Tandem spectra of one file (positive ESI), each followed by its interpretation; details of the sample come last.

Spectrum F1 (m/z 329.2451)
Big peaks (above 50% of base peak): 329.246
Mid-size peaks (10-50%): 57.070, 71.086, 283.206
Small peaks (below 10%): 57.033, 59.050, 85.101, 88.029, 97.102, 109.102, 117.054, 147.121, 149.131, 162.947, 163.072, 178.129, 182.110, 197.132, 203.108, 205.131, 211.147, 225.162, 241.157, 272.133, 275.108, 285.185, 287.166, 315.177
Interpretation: Ion formula C20H34NaO2+; adduct and structure open. This ion alone may not settle the call. RT 6.0 min.
Fragment ions: 329.246 C20H34NaO2+ (precursor); 241.157 C15H22NaO+ loss of C5H12O; 163.072 C8H12NaO2+; 109.102 C8H13+; 97.102 C7H13+; 85.101 C6H13+; 71.086 C5H11+; 57.070 C4H9+; 57.033 C3H5O+

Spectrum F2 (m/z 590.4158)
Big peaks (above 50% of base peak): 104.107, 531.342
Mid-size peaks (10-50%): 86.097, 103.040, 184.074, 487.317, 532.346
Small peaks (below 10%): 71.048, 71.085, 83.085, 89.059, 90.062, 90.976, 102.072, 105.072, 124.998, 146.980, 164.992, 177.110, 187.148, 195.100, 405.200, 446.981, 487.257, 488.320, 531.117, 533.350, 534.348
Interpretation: C29H62NNaO7P+; most likely C29H62NO7P as [M+Na]+. No structure assigned. RT 5.7 min.
Chance of each structure: 0.09 CCCCCCCCCCCCCCCCCCC(COCC(O)COP(=O)([O-])OCC[N+](C)(C)C)OC as [M+Na]+ (in silico); 0.07 CCCCCCCCCCCCCCCCCCOCC(OC)C(COP(=O)(O)OCC[N+](C)(C)C)OC as [M+Na]+; 0.84 not listed
Fragment ions: 531.342 C26H53NaO7P+ loss of C3H9N; 487.317 C24H49NaO6P+; 405.200 C17H35NaO7P+; 187.148 C14H19+; 164.992 C2H7NaO5P+; 104.107 C5H14NO+; 86.097 C5H12N+; 83.085 C6H11+; 71.085 C5H11+; 71.048 C4H7O+

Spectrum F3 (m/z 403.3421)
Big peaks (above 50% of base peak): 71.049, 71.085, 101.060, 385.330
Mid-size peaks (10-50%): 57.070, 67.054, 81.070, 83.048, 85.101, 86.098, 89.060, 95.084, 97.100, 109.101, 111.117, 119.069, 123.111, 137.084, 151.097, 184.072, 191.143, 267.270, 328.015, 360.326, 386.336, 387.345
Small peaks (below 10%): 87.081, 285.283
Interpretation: Formula C23H46O5 ([M+H]+), rings plus double bonds: 1. No structure assigned. RT 7.2 min.
Fragment ions: 385.330 C23H45O4+ loss of H2O; 267.270 C18H35O+; 191.143 C13H19O+; 151.097 C6H15O4+; 119.069 C5H11O3+; 111.117 C8H15+; 109.101 C8H13+; 101.060 C5H9O2+; 97.100 C7H13+; 95.084 C7H11+; 85.101 C6H13+; 83.048 C5H7O+; 81.070 C6H9+; 71.085 C5H11+; 71.049 C4H7O+; 67.054 C5H7+; 57.070 C4H9+

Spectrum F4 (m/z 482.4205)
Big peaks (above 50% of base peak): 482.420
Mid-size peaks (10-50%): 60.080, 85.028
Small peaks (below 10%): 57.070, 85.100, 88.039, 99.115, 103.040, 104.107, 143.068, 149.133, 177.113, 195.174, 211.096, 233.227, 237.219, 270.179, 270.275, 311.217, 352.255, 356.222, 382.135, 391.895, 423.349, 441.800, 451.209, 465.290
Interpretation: [M+H]+ of CAR 22:1, C29H55NO4 (rule-based lipid annotation). RT 5.9 min.
Fragment ions: 482.420 C29H56NO4+ (precursor); 423.349 C26H47O4+ loss of C3H9N; 211.096 C11H15O4+; 195.174 C13H23O+; 149.133 C11H17+; 104.107 C5H14NO+; 103.040 C4H7O3+; 88.039 C3H6NO2+; 85.028 C4H5O2+; 60.080 C3H10N+; 57.070 C4H9+

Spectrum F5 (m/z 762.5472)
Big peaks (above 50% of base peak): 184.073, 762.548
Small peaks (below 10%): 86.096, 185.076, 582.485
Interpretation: Lipid: PC O-36:7 (C44H76NO7P, [M+H]+). RT 9.8 min.
Fragment ions: 762.548 C44H77NO7P+ (precursor); 86.096 C5H12N+

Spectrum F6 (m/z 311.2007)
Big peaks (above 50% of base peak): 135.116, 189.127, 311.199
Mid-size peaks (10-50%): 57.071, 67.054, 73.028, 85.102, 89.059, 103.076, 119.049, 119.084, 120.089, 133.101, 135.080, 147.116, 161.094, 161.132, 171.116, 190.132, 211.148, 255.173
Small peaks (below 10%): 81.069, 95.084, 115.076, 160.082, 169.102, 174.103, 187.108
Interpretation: C21H27O2+; most likely C21H26O2 as [M+H]+. No structure assigned. RT 6.4 min.
Fragment ions: 311.199 C21H27O2+ (precursor); 255.173 C18H23O+ loss of C3H4O; 211.148 C16H19+; 189.127 C13H17O+; 171.116 C13H15+; 161.132 C12H17+; 147.116 C11H15+; 135.116 C10H15+; 135.080 C9H11O+; 133.101 C10H13+; 119.049 C8H7O+; 103.076 C5H11O2+; 85.102 C6H13+; 73.028 C3H5O2+; 67.054 C5H7+; 57.071 C4H9+

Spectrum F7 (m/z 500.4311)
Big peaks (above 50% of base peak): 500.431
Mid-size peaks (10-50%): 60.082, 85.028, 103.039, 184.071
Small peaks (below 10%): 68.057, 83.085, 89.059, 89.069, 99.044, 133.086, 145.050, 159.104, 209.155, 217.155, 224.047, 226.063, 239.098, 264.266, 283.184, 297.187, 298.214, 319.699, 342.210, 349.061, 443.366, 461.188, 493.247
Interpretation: [M+H]+ of CAR 22:0;O, C29H57NO5 (rule-based lipid annotation). RT 5.5 min.
Fragment ions: 500.431 C29H58NO5+ (precursor); 145.050 C6H9O4+; 103.039 C4H7O3+; 99.044 C5H7O2+; 85.028 C4H5O2+; 83.085 C6H11+; 60.082 C3H10N+

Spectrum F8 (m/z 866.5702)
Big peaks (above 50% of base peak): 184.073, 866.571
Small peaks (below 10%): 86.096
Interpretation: Formula only (level 4): ion C51H81NO8P+; adduct uncertain. RT 9.3 min.
Fragment ions: 866.571 C51H81NO8P+ (precursor); 86.096 C5H12N+

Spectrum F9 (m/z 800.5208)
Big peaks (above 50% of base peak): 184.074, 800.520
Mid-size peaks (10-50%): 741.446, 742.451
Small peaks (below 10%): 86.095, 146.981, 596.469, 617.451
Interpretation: Ion formula C44H76NNaO8P+; adduct and structure open. RT 9.5 min.
Fragment ions: 800.520 C44H76NNaO8P+ (precursor); 742.451 C41H68NaO8P+•; 741.446 C41H67NaO8P+ loss of C3H9N

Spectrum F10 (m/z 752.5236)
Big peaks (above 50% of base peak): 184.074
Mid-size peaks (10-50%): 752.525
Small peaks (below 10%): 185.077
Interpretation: [M+H]+ of PC 34:5, C42H74NO8P. RT 8.8 min.

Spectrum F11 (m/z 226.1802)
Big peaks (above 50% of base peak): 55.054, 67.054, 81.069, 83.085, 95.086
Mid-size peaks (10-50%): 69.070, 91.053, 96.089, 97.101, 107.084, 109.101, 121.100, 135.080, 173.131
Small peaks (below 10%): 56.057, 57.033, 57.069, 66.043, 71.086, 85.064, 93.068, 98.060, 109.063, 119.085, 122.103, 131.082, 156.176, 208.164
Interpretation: Ion formula C13H24NO2+; adduct and structure open. RT 7.1 min.
Fragment ions: 173.131 C13H17+ loss of 2 H2O + NH3; 119.085 C9H11+; 109.101 C8H13+; 98.060 C5H8NO+; 97.101 C7H13+; 95.086 C7H11+; 85.064 C5H9O+; 83.085 C6H11+; 81.069 C6H9+; 71.086 C5H11+; 69.070 C5H9+; 67.054 C5H7+; 57.069 C4H9+; 57.033 C3H5O+; 55.054 C4H7+

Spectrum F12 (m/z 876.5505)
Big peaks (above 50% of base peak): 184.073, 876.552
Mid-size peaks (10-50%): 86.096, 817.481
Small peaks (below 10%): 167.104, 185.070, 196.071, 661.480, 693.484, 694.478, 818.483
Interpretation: Ion formula C50H80NNaO8P+; adduct and structure open. RT 9.8 min.
Fragment ions: 876.552 C50H80NNaO8P+ (precursor); 817.481 C47H71NaO8P+ loss of C3H9N; 86.096 C5H12N+

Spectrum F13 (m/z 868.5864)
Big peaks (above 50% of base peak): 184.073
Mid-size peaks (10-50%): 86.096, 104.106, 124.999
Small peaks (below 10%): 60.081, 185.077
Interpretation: The ion is best explained as C51H83NO8P+. RT 9.0 min.
Fragment ions: 124.999 C2H6O4P+; 104.106 C5H14NO+; 86.096 C5H12N+; 60.081 C3H10N+

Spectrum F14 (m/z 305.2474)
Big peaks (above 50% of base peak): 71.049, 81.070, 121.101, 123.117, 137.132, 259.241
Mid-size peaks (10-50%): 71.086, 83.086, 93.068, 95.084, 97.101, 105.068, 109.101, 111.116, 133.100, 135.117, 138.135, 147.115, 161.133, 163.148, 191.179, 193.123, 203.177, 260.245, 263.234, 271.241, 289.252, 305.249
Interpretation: Ion formula C20H33O2+; adduct and structure open. RT 6.0 min.
Fragment ions: 305.249 C20H33O2+ (precursor); 259.241 C19H31+ loss of CH2O2; 193.123 C12H17O2+; 191.179 C14H23+; 163.148 C12H19+; 161.133 C12H17+; 137.132 C10H17+; 135.117 C10H15+; 133.100 C10H13+; 123.117 C9H15+; 121.101 C9H13+; 111.116 C8H15+; 109.101 C8H13+; 97.101 C7H13+; 83.086 C6H11+; 81.070 C6H9+; 71.086 C5H11+; 71.049 C4H7O+

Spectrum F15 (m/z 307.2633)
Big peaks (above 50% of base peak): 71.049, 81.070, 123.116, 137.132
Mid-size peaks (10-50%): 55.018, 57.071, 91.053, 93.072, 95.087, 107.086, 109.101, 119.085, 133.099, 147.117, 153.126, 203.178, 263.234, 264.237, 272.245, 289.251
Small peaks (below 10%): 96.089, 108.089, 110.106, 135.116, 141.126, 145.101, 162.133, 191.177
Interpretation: Ion formula C20H35O2+; adduct and structure open. RT 6.0 min.
Fragment ions: 147.117 C11H15+; 145.101 C11H13+; 141.126 C9H17O+; 137.132 C10H17+; 123.116 C9H15+; 119.085 C9H11+; 109.101 C8H13+; 107.086 C8H11+; 91.053 C7H7+; 81.070 C6H9+; 71.049 C4H7O+; 57.071 C4H9+; 55.018 C3H3O+

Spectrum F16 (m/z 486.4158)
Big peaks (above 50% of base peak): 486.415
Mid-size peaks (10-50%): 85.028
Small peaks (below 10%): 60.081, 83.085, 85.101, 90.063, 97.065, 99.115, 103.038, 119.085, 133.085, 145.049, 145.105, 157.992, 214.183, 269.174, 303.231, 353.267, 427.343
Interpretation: Fragments are those of a acylcarnitine. Mass fits CAR 21:0;O, C28H55NO5, as [M+H]+. RT 4.9 min.
Fragment ions: 486.415 C28H56NO5+ (precursor); 427.343 C25H47O5+ loss of C3H9N; 145.049 C6H9O4+; 119.085 C9H11+; 85.101 C6H13+; 85.028 C4H5O2+; 83.085 C6H11+; 60.081 C3H10N+

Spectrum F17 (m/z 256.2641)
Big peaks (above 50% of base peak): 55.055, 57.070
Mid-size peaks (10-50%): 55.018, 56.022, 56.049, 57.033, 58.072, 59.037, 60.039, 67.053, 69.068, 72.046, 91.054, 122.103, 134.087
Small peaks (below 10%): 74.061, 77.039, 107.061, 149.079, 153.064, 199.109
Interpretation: C16H34NO+; most likely C16H33NO as [M+H]+. No structure assigned. RT 5.9 min.
Chance of each structure for C16H33NO [M+H]+: 0.08 Palmitamide, CCCCCCCCCCCCCCCC(N)=O; 0.92 not listed
Fragment ions: 57.070 C4H9+; 57.033 C3H5O+; 56.049 C3H6N+; 55.055 C4H7+; 55.018 C3H3O+

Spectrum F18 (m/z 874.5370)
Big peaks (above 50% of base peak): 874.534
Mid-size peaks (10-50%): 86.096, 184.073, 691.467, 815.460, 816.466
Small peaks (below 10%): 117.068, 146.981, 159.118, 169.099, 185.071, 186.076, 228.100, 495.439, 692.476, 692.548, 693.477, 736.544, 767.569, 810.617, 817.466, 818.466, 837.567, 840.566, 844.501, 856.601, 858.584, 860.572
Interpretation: [M+Na]+ of PC 42:11, C50H78NO8P. RT 9.0 min.
Fragment ions: 874.534 C50H78NNaO8P+ (precursor); 816.466 C47H70NaO8P+•; 815.460 C47H69NaO8P+ loss of C3H9N; 159.118 C12H15+; 146.981 C2H5NaO4P+; 86.096 C5H12N+

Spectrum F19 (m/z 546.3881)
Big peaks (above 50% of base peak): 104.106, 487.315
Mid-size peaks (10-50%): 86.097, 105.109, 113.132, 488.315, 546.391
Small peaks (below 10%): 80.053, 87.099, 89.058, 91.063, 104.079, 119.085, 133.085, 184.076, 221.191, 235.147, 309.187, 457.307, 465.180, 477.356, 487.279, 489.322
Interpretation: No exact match. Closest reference: LPC O-18:0 ([M+Na]+ 532.3737), shifted by +14.0157 (+CH2). Ion C27H58NNaO6P+, neutral C27H58NO6P. The link is tentative. RT 5.5 min.
Fragment ions: 546.391 C27H58NNaO6P+ (precursor); 487.315 C24H49NaO6P+ loss of C3H9N; 104.106 C5H14NO+; 86.097 C5H12N+

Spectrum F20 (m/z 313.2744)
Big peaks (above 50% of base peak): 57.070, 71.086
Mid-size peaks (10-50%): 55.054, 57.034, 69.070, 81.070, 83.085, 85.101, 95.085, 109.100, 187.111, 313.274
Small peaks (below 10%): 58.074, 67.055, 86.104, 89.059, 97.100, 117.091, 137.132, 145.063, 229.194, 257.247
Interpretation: [M+H-H2O]+ of MG 16:0, C19H38O4. RT 6.3 min.
Fragment ions: 313.274 C19H37O3+ (precursor); 257.247 C16H33O2+ loss of C3H4O; 137.132 C10H17+; 109.100 C8H13+; 97.100 C7H13+; 95.085 C7H11+; 85.101 C6H13+; 83.085 C6H11+; 81.070 C6H9+; 71.086 C5H11+; 69.070 C5H9+; 67.055 C5H7+; 57.070 C4H9+; 57.034 C3H5O+; 55.054 C4H7+

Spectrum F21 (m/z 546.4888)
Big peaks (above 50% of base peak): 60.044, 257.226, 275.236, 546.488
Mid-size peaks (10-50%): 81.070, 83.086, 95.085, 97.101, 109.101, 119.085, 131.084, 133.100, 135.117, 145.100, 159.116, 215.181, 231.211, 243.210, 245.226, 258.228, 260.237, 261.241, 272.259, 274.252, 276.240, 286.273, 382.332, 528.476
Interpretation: Best ion formula, uncertain: C35H64NO3+. RT 9.2 min.
Fragment ions: 546.488 C35H64NO3+ (precursor); 528.476 C35H62NO2+ loss of H2O; 382.332 C23H44NO3+; 286.273 C17H36NO2+; 275.236 C19H31O+; 274.252 C19H32N+; 272.259 C16H34NO2+; 260.237 C18H30N+; 257.226 C19H29+; 245.226 C18H29+; 243.210 C18H27+; 231.211 C17H27+; 159.116 C12H15+; 145.100 C11H13+; 135.117 C10H15+; 133.100 C10H13+; 119.085 C9H11+; 109.101 C8H13+; 97.101 C7H13+; 95.085 C7H11+; 83.086 C6H11+; 81.070 C6H9+; 60.044 C2H6NO+

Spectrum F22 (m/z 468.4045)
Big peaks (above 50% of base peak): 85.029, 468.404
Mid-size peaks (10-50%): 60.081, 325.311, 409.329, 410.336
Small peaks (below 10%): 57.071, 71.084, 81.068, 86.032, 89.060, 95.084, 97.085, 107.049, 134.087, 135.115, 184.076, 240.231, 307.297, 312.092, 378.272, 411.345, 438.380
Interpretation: [M+H]+ of CAR 21:1, C28H53NO4 (rule-based lipid annotation). RT 5.9 min.
Fragment ions: 468.404 C28H54NO4+ (precursor); 411.345 C25H47O4+ loss of C3H7N; 409.329 C25H45O4+ loss of C3H9N; 325.311 C21H41O2+; 240.231 C15H30NO+; 85.029 C4H5O2+; 60.081 C3H10N+

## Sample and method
Sample origin: Tunicata
Acquired on: 6545 Q-TOF LC/MS
Study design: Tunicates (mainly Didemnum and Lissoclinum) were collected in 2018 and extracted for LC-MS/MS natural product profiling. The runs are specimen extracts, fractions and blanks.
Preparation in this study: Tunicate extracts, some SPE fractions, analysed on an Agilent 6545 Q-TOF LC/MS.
Method: Agilent 6545 Q-TOF LC/MS
Material: tunicate
Study: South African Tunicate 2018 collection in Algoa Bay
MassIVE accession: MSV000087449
